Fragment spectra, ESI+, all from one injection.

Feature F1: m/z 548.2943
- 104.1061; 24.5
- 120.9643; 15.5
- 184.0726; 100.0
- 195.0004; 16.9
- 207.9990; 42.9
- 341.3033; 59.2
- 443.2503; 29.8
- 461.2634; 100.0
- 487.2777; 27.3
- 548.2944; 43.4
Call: Ion formula C24H48NNaO9P+; adduct and structure open. Retention time: 7.5 min.
Fragment ions: 548.2944 C24H48NNaO9P+ precursor; 487.2777 C23H45NaO7P+ (loss of CH3NO2); 443.2503 C21H41NaO6P+; 341.3033 C21H41O3+; 104.1061 C5H14NO+

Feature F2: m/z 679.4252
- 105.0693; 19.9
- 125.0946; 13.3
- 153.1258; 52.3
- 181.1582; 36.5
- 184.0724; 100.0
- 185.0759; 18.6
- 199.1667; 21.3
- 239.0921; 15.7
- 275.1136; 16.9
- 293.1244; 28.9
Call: Not annotated. Retention time: 7.5 min.

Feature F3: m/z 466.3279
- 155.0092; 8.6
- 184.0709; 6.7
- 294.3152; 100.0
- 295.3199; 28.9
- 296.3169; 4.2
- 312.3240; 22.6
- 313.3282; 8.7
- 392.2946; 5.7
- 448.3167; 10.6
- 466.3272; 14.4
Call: Ion C23H49NO6P+, likely [M+H]+ of C23H48NO6P; structure open. Retention time: 7.5 min.
Fragment ions: 466.3272 C23H49NO6P+ precursor; 448.3167 C23H47NO5P+ (loss of H2O); 312.3240 C20H42NO+; 294.3152 C20H40N+; 155.0092 C3H8O5P+
Chance of each structure for C23H48NO6P [M+H]+: CCCCCCCCC=CCCCCCCCCNCCOP(=O)(O)OCC(O)CO (in silico): 0.09; something else: 0.91

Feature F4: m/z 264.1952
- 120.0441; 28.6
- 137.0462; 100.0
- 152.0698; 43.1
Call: Ion C16H26NO2+, likely [M+H]+ of C16H25NO2; structure open. Likely class: Benzene and substituted derivatives. Retention time: 7.8 min.
Fragment ions: 152.0698 C8H10NO2+; 137.0462 C7H7NO2+•; 120.0441 C7H6NO+
Chance of each structure for C16H25NO2 [M+H]+: 2-ethylhexyl 4-(methylamino)benzoate, CCCCC(CC)COC(=O)c1ccc(NC)cc1: 0.30; octan-2-yl 4-(methylamino)benzoate, CCCCCCC(C)OC(=O)c1ccc(NC)cc1: 0.08; something else: 0.62

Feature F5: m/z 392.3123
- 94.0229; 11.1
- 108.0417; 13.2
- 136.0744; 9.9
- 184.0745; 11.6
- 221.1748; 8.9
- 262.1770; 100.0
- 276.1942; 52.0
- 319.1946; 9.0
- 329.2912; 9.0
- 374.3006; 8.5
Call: No annotation. Retention time: 8.1 min.

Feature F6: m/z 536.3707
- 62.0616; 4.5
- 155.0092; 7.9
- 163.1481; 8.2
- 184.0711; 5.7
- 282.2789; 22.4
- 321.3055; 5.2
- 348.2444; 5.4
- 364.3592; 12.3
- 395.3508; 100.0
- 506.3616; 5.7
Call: Ion formula C27H55NO7P+; adduct and structure open. Retention time: 8.1 min.
Fragment ions: 395.3508 C25H47O3+; 282.2789 C18H36NO+; 163.1481 C12H19+; 155.0092 C3H8O5P+

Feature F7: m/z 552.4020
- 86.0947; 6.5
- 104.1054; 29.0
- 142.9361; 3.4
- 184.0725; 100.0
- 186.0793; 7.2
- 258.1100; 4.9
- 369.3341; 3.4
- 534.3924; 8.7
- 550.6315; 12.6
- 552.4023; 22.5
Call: [M+H]+ of LPC 20:0, C28H58NO7P (rule-based lipid annotation). Branching and the place of the chain on the backbone are not determined. Retention time: 8.2 min.
Fragment ions: 552.4023 C28H59NO7P+ precursor; 184.0725 C5H15NO4P+; 104.1054 C5H14NO+

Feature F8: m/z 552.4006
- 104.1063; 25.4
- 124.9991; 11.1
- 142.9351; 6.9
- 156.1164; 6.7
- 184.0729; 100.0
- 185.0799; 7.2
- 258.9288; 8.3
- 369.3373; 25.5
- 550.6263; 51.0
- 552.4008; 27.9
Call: LPC 20:0, C28H58NO7P, [M+H]+; lysophosphatidylcholine by its class-specific fragments. The spectrum gives chain length, not branching or attachment site. Retention time: 8.3 min.
Fragment ions: 552.4008 C28H59NO7P+ precursor; 369.3373 C26H43N+•; 185.0799 C9H13O4+; 184.0729 C5H15NO4P+; 124.9991 C2H6O4P+; 104.1063 C5H14NO+

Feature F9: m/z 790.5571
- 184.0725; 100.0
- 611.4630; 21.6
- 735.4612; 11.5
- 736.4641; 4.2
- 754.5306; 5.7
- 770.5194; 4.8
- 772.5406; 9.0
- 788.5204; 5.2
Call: Ion formula C42H81NO10P+; adduct and structure open. Retention time: 8.4 min.
Fragment ions: 772.5406 C42H79NO9P+ (loss of H2O); 754.5306 C42H77NO8P+ (loss of 2 H2O); 184.0725 C5H15NO4P+

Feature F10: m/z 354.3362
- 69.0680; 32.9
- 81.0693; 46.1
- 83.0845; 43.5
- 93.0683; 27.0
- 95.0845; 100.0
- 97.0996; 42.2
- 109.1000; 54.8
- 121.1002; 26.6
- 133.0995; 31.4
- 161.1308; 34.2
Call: Ion C22H44NO2+, likely [M+H]+ of C22H43NO2; structure open. Retention time: 8.8 min.
Fragment ions: 161.1308 C12H17+; 133.0995 C10H13+; 121.1002 C9H13+; 109.1000 C8H13+; 95.0845 C7H11+; 93.0683 C7H9+; 83.0845 C6H11+; 81.0693 C6H9+

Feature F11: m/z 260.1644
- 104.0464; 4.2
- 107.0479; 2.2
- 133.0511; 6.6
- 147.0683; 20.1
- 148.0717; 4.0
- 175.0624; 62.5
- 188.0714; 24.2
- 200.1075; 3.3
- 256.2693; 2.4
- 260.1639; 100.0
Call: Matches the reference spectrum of 2-heptyl-3-hydroxy-4(1H)-Quinolone. Formula C16H21NO2, ion [M+H]+, structure CCCCCCCc1[nH]c2ccccc2c(=O)c1O. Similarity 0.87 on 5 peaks. Retention time: 8.9 min.
Fragment ions: 260.1639 C16H22NO2+ precursor; 175.0624 C10H9NO2+•; 133.0511 C8H7NO+•

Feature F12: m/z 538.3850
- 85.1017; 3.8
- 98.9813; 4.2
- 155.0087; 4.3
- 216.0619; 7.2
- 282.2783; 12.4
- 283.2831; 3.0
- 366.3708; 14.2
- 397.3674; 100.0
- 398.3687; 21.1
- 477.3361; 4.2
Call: Fragments are those of a lysophosphatidylethanolamine. Mass fits LPE 22:0, C27H56NO7P, as [M+H]+. The spectrum gives chain length, not branching or attachment site. Retention time: 8.9 min.
Fragment ions: 397.3674 C25H49O3+; 366.3708 C24H48NO+; 282.2783 C18H36NO+; 216.0619 C5H15NO6P+; 155.0087 C3H8O5P+

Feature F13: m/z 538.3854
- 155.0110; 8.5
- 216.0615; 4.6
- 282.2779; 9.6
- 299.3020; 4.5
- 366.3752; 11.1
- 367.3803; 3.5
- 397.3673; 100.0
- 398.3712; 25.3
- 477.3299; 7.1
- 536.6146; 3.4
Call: Lipid: LPE 22:0 (C27H56NO7P, [M+H]+). The spectrum gives chain length, not branching or attachment site. Retention time: 9.0 min.
Fragment ions: 477.3299 C25H50O6P+ (loss of C2H7NO); 397.3673 C25H49O3+; 282.2779 C18H36NO+; 216.0615 C5H15NO6P+

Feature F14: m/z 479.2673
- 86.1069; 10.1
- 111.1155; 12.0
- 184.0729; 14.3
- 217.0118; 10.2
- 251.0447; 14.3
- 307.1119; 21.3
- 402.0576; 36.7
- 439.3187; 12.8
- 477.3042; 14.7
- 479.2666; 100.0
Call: Not annotated. Retention time: 9.5 min.

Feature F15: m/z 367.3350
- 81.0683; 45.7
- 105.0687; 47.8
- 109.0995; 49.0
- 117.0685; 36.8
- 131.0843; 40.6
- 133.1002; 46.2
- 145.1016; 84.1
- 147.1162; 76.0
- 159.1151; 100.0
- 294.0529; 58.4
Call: Ion formula C27H43+; adduct and structure open. Retention time: 9.6 min.
Fragment ions: 159.1151 C12H15+; 147.1162 C11H15+; 133.1002 C10H13+; 131.0843 C10H11+; 117.0685 C9H9+; 109.0995 C8H13+; 105.0687 C8H9+
Chance of each structure for C27H42 [M+H]+: CC(C)=CCCC(C)C1CCC2C3CC=C4C=CCCC4(C)C3CCC12C: 0.16; something else: 0.84

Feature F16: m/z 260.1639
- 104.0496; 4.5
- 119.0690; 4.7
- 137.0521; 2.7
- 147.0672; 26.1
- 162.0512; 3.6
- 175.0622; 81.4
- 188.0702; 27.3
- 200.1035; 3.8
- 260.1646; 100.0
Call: Level 2: 2-heptyl-3-hydroxy-4(1H)-Quinolone | C16H21NO2 | [M+H]+ | CCCCCCCc1[nH]c2ccccc2c(=O)c1O Isomers are not excluded. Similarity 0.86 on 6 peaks. Retention time: 9.6 min.
Fragment ions: 260.1646 C16H22NO2+ precursor; 188.0702 C11H10NO2+ from *CCc1[nH]c2ccccc2c(=O)c1O; 175.0622 C10H9NO2+•; 147.0672 C9H9NO+•; 104.0496 C7H6N+

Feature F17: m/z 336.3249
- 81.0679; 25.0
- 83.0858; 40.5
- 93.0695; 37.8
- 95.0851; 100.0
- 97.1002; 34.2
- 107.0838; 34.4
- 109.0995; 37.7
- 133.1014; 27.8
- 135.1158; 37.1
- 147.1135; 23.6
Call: Ion formula C22H42NO+; adduct and structure open. Retention time: 9.6 min.
Fragment ions: 135.1158 C10H15+; 97.1002 C7H13+; 95.0851 C7H11+; 93.0695 C7H9+; 83.0858 C6H11+

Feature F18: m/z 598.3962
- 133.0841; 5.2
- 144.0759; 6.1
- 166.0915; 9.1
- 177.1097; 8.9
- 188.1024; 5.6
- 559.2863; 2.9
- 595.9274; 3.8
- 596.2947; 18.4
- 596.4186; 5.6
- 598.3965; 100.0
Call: No annotation. Retention time: 9.8 min.

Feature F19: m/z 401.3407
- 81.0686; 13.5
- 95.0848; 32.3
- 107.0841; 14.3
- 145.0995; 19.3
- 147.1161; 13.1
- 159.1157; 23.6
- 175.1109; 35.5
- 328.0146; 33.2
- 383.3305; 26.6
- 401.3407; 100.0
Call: Ion C27H45O2+, likely [M+H]+ of C27H44O2; structure open. Retention time: 9.8 min.
Fragment ions: 401.3407 C27H45O2+ precursor; 383.3305 C27H43O+ (loss of H2O); 175.1109 C12H15O+; 159.1157 C12H15+; 147.1161 C11H15+; 145.0995 C11H13+; 107.0841 C8H11+; 95.0848 C7H11+; 81.0686 C6H9+
Chance of each structure for C27H44O2 [M+H]+: alfacalcidol, C=C1C(=CC=C2CCCC3(C)C2CCC3C(C)CCCC(C)C)CC(O)CC1O: 0.22; 7-Oxocholesterol, CC(C)CCCC(C)C1CCC2C3C(=O)C=C4CC(O)CCC4(C)C3CCC12C: 0.19; 25-Hydroxytachysterol 3, CC1=C(C=CC2=CCCC3(C)C2CCC3C(C)CCCC(C)(C)O)CC(O)CC1: 0.06; CC(C)CCCC(C)C1CCC2C3C(C=O)=C4CC(O)CCC4(C)C3CCC12C: 0.06; something else: 0.47

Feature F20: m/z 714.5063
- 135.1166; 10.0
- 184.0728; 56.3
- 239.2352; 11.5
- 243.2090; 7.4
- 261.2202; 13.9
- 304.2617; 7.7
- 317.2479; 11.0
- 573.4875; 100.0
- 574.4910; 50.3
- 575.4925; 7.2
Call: Ion formula C39H73NO8P+; adduct and structure open. Retention time: 9.9 min.
Fragment ions: 574.4910 C33H69NO4P+; 304.2617 C20H34NO+; 261.2202 C18H29O+; 243.2090 C18H27+; 239.2352 C16H31O+; 184.0728 C5H15NO4P+; 135.1166 C10H15+

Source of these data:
Mass spectrometer: impact
Time: 72 h
Run type: medium control
Medium: SCFM1 with 0.5% porcine gastric mucin
Title: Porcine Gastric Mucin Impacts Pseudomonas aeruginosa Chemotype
Tags: mucin, porcine gastric mucin, artificial sputum medium, ASM
Accession: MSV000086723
